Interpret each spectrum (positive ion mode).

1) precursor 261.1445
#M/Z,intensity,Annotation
86.097,1.00,C5H12N+
130.050,0.04,C5H8NO3+
132.102,0.15,
148.061,0.20,C5H10NO4+
261.145,0.09,C11H21N2O5+ precursor
Tentative: Leu-Glu (C11H20N2O5, [M+H]+), CC(C)CC(N)C(=O)NC(CCC(=O)O)C(=O)O, or a close isomer. Could also be Isoleucylglutamate (CCC(C)C(N)C(=O)NC(CCC(=O)O)C(=O)O). Eluted at 0.9 min.

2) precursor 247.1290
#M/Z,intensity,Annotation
70.065,0.12,C4H8N+
72.081,0.95,C4H10N+
84.045,0.36,C4H6NO+
86.097,1.00,C5H12N+
102.055,0.10,C4H8NO2+
118.086,0.46,C5H12NO2+
148.061,0.20,
183.113,0.91,C9H15N2O2+ (CH2O2 + H2O lost)
229.119,0.52,C10H17N2O4+ (H2O lost)
247.130,0.11,C10H19N2O5+ precursor
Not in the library, but it fragments like Pyroglutamylvaline (CC(C)C(NC(=O)C1CCC(=O)N1)C(=O)O) offset by +18.0106 = +H2O. Ion formula C10H19N2O5+. The scaffold is a hypothesis. Eluted at 0.7 min.

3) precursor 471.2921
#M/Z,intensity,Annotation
70.065,0.52,C4H8N+
84.081,0.20,C5H10N+
110.071,0.09,C5H8N3+
127.087,0.20,C6H11N2O+
129.102,0.30,C6H13N2O+
147.077,0.37,C5H11N2O3+
155.082,0.09,C7H11N2O2+
187.108,0.12,C8H15N2O3+
244.129,1.00,C10H18N3O4+
471.293,0.08,C21H39N6O6+ precursor
The ion is C21H39N6O6+. Likely class: Carboxylic acids and derivatives. Confidence 1.00. Eluted at 0.9 min.

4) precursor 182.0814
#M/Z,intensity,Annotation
91.054,0.07,C7H7+ (C2H5NO3 lost)
119.049,0.24,C8H7O+ (CH5NO2 lost)
123.044,0.37,C7H7O2+ (C2H5NO lost)
136.076,1.00,C8H10NO+ (CH2O2 lost)
147.044,0.21,C9H7O2+ (H2O + NH3 lost)
165.055,0.42,C9H9O3+ (NH3 lost)
[M+H]+ of Tyrosine (C9H11NO3); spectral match. c1cc(O)ccc1CC(N)C(=O)O Regioisomers cannot be ruled out by MS2. Eluted at 0.7 min.

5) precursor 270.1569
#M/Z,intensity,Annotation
70.066,0.07,C4H8N+
110.071,0.04,C5H8N3+
165.103,0.03,C9H13N2O+
183.113,0.05,C9H15N2O2+ (C2H5N3O lost)
193.097,0.07,C10H13N2O2+ (CH7N3O lost)
210.124,0.12,C10H16N3O2+ (CH4N2O lost)
211.108,0.73,C10H15N2O3+ (CH5N3 lost)
252.146,0.08,C11H18N5O2+ (H2O lost)
253.130,0.03,C11H17N4O3+ (NH3 lost)
270.156,1.00,C11H20N5O3+ precursor
Ion C11H20N5O3+, likely [M+H]+ of C11H19N5O3; structure open. Confidence 0.96. Eluted at 0.8 min.

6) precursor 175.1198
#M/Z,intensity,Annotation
60.056,0.78,
70.065,1.00,C4H8N+
72.081,0.06,C4H10N+
112.087,0.09,C5H10N3+ (CH5NO2 lost)
116.071,0.73,C5H10NO2+ from *CCCC(N)C(=O)O
130.098,0.27,C5H12N3O+ (CH3NO lost)
157.109,0.07,C6H13N4O+ (H2O lost)
158.092,0.25,C6H12N3O2+ (NH3 lost)
175.119,0.95,C6H15N4O2+ precursor
Arginine, C6H14N4O2, [M+H]+, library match (level 2). SMILES N=C(N)NCCCC(N)C(=O)O A positional isomer or stereoisomer could give the same spectrum. Eluted at 0.6 min.

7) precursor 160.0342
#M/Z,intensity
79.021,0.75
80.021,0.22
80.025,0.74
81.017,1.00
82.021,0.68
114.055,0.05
Not annotated. Eluted at 0.7 min.

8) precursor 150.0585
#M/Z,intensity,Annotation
56.050,0.95,C3H6N+ (C2H6O2S lost)
61.011,0.32,C2H5S+ (C3H7NO2 lost)
74.024,0.04,C2H4NO2+ (C3H8S lost)
74.060,0.08,C3H8NO+ (C2H4OS lost)
87.026,0.11,C4H7S+ (CH5NO2 lost)
102.055,0.29,C4H8NO2+ (CH4S lost)
104.053,1.00,C4H10NS+ (CH2O2 lost)
133.032,0.77,C5H9O2S+ (NH3 lost)
150.058,0.13,C5H12NO2S+ precursor
Level 2: Methionine | C5H11NO2S | [M+H]+ | CSCCC(N)C(=O)O. Eluted at 0.7 min.

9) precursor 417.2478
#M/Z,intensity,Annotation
60.056,0.19,
70.066,0.99,C4H8N+
72.081,0.12,C4H10N+
86.097,0.14,C5H12N+
112.087,0.24,C5H10N3+
157.108,0.11,C6H13N4O+
241.130,0.25,C10H17N4O3+
287.135,0.18,C11H19N4O5+
304.161,0.43,C11H22N5O5+
417.246,1.00,C17H33N6O6+ precursor
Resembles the [M+H]+ spectrum of 2-(2-amino-5-carbamimidamidopentanamido)-3-methylpentanoic acid (CCC(C)C(NC(=O)C(N)CCCN=C(N)N)C(=O)O, m/z 288.2030); the precursor differs by +C5H7NO3. Ion C17H33N6O6+, neutral C17H32N6O6. The formula is firmer than the structure. Eluted at 0.9 min.

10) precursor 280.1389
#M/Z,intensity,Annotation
72.081,0.23,C4H10N+
104.107,0.08,
118.086,0.23,C5H12NO2+
130.086,0.13,C6H12NO2+
198.113,0.13,C10H16NO3+ (CH6O4 lost)
216.123,0.52,C10H18NO4+ (CH2O2 + H2O lost)
221.019,0.10,
234.134,0.13,C10H20NO5+ (CH2O2 lost)
244.118,0.53,C11H18NO5+ (2 H2O lost)
262.129,1.00,C11H20NO6+ (H2O lost)
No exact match. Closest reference: a known compound, CC(C)(C)C(N)C(=O)OCC(=O)C(O)C(O)C(O)CO ([M+H]+ 294.1547), shifted by -14.0157 (-CH2). Ion C11H22NO7+, neutral C11H21NO7. The formula is firmer than the structure. Eluted at 0.7 min.

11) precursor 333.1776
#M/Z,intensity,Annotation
70.065,0.12,C4H8N+
72.081,0.16,C4H10N+
84.081,0.27,C5H10N+
86.097,0.28,C5H12N+
129.102,1.00,C6H13N2O+
143.118,0.12,C7H15N2O+
145.097,0.10,C6H13N2O2+
147.077,0.15,C5H11N2O3+
159.077,0.11,C6H11N2O3+
186.124,0.13,C8H16N3O2+
Ion C13H25N4O6+, likely [M+H]+ of C13H24N4O6; structure open. Likely class: Polypeptides. Confidence 0.96. Eluted at 0.6 min.

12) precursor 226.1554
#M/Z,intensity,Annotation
70.065,0.09,C4H8N+
84.081,0.09,C5H10N+
125.071,0.19,C6H9N2O+
181.134,0.06,C10H17N2O+ (CH3NO lost)
209.129,1.00,C11H17N2O2+ (NH3 lost)
226.155,0.68,C11H20N3O2+ precursor
Ion C11H20N3O2+, likely [M+H]+ of C11H19N3O2; structure open. Likely class: Carboxylic acids and derivatives. Confidence 0.82. Eluted at 0.7 min.
Candidates for C11H19N3O2 [M+H]+, with the chance of each: NCCCCC1NC(=O)C2CCCN2C1=O 0.30 | something else 0.70

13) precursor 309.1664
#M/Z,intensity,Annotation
70.066,0.17,
84.081,1.00,C5H10N+
104.992,0.19,
128.071,0.75,C6H10NO2+
130.086,0.38,C6H12NO2+
147.113,0.17,C6H15N2O2+
225.124,0.74,C11H17N2O3+ (CH8O4 lost)
273.145,0.41,C12H21N2O5+ (2 H2O lost)
291.155,0.31,C12H23N2O6+ (H2O lost)
309.166,0.37,C12H25N2O7+ precursor
Formula C12H24N2O7, ion [M+H]+. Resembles fructosyl-lysine (NC(CCCCNCC(=O)C(O)C(O)C(O)CO)C(=O)O) but not peak for peak; possibly an isomer. Eluted at 0.6 min.

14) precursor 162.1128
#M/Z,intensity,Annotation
60.081,0.20,C3H10N+
70.065,0.10,C4H8N+ (C3H8O3 lost)
84.045,0.04,C4H6NO+ (C3H10O2 lost)
85.029,0.05,C4H5O2+ (C3H11NO lost)
97.028,0.02,
102.091,0.07,C5H12NO+ (C2H4O2 lost)
103.039,0.26,C4H7O3+ (C3H9N lost)
120.081,0.03,
144.066,0.02,
162.113,1.00,C7H16NO3+ precursor
The ion is C7H16NO3+. Confidence 1.00. Eluted at 0.6 min.

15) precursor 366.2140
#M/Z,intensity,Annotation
86.097,0.15,C5H12N+
110.071,0.70,C5H8N3+
120.081,0.08,C8H10N+
166.061,0.66,C7H8N3O2+
166.086,0.08,C9H12NO2+
178.134,0.14,C10H16N3+
223.156,0.18,C11H19N4O+
234.124,0.44,C12H16N3O2+
235.119,0.16,C11H15N4O2+
251.151,1.00,C12H19N4O2+
Ion C17H28N5O4+, likely [M+H]+ of C17H27N5O4; structure open. Confidence 0.98. Eluted at 0.9 min.
Candidates for C17H27N5O4 [M+H]+, with the chance of each: CC(C)CC(N)C(=O)NC(Cc1cnc[nH]1)C(=O)N1CCCC1C(=O)O 0.47 | CCC(C)C(N)C(=O)NC(Cc1cnc[nH]1)C(=O)N1CCCC1C(=O)O 0.11 | something else 0.42

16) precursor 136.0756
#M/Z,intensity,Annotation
91.054,1.00,C7H7+ (CH3NO lost)
118.065,0.06,C8H8N+ (H2O lost)
119.049,0.66,C8H7O+ (NH3 lost)
136.076,0.82,C8H10NO+ precursor
The ion is C8H10NO+. May be an in-source fragment. Confidence 1.00. Eluted at 0.9 min.

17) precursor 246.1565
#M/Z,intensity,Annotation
70.065,0.32,C4H8N+
72.081,0.27,C4H10N+
84.081,0.51,C5H10N+
114.066,0.15,C4H8N3O+
129.102,0.31,C6H13N2O+
130.087,0.17,C6H12NO2+
147.113,0.27,C6H15N2O2+ (C3H5N3O lost)
158.093,0.18,C6H12N3O2+ (C3H8N2O lost)
175.119,0.41,C6H15N4O2+ (C3H5NO lost)
246.156,1.00,C9H20N5O3+ precursor
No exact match. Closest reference: isoleucylarginine, CCC(C)C(N)C(=O)NC(CCCN=C(N)N)C(=O)O ([M+H]+ 288.2030), shifted by -42.0470 (-C3H6). Ion C9H20N5O3+, neutral C9H19N5O3. The formula is firmer than the structure. Eluted at 0.6 min.

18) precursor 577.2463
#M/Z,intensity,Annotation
72.081,1.00,C4H10N+
133.061,0.16,C4H9N2O3+
171.076,0.14,C7H11N2O3+
189.087,0.17,C7H13N2O4+
201.124,0.12,C9H17N2O3+
217.082,0.46,C8H13N2O5+
227.067,0.21,C9H11N2O5+
229.119,0.18,
244.093,0.31,C9H14N3O5+
316.151,0.12,C13H22N3O6+
Ion C22H37N6O12+, likely [M+H]+ of C22H36N6O12; structure open. Likely class: Carboxylic acids and derivatives. Confidence 0.91. Eluted at 0.9 min.
Candidates for C22H36N6O12 [M+H]+, with the chance of each: CC(C)C(NC(=O)C(CC(=O)O)NC(=O)C(N)C(C)O)C(=O)NC(CCC(=O)O)C(=O)NC(CC(N)=O)C(=O)O (in silico) 0.10 | something else 0.90

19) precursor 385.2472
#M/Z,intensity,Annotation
70.065,0.80,C4H8N+
86.097,0.13,C5H12N+
127.087,0.19,C6H11N2O+
155.082,0.14,C7H11N2O2+
169.134,0.08,C9H17N2O+
173.093,0.06,C7H13N2O3+
215.139,1.00,C10H19N2O3+
272.161,0.13,C12H22N3O4+
286.177,0.05,C13H24N3O4+ (C5H9NO lost)
Ion C18H33N4O5+, likely [M+H]+ of C18H32N4O5; structure open. Likely class: Polypeptides. Confidence 0.98. Eluted at 0.7 min.
Candidates for C18H32N4O5 [M+H]+, with the chance of each: CC(C)CC(N)C(=O)NCC(=O)N1CCCC1C(=O)NC(C(=O)O)C(C)C (in silico) 0.11 | CCC(C)C(N)C(=O)NCC(=O)N1CCCC1C(=O)NC(C(=O)O)C(C)C (in silico) 0.09 | something else 0.80

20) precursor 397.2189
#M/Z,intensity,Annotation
86.097,0.08,C5H12N+
110.071,1.00,C5H8N3+
136.062,0.08,C5H6N5+
143.118,0.11,C7H15N2O+
181.109,0.05,C8H13N4O+
209.104,0.14,C9H13N4O2+
227.114,0.44,C9H15N4O3+
290.161,0.13,C14H20N5O2+
308.172,0.12,C14H22N5O3+ (C3H7NO2 lost)
397.219,0.15,C17H29N6O5+ precursor
Ion C17H29N6O5+, likely [M+H]+ of C17H28N6O5; structure open. Likely class: Polypeptides. Confidence 0.99. Eluted at 0.9 min.
Candidates for C17H28N6O5 [M+H]+, with the chance of each: CC(C)CC(NC(=O)CN)C(=O)NC(Cc1cnc[nH]1)C(=O)NC(C)C(=O)O (in silico) 0.12 | CCC(C)C(NC(=O)CN)C(=O)NC(Cc1cnc[nH]1)C(=O)NC(C)C(=O)O (in silico) 0.10 | something else 0.78

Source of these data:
Acquired on: Q Exactive
Preparation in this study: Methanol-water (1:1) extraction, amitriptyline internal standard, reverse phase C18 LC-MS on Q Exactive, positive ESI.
Run type: medium control
Extract: methanol-water (1:1)
Time: 12 h
Medium: diluted BHI
Method: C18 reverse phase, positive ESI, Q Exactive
Setting: anaerobic
Treatment: IQ
Data set: Bacteroides thetaiotaomicron
Accession: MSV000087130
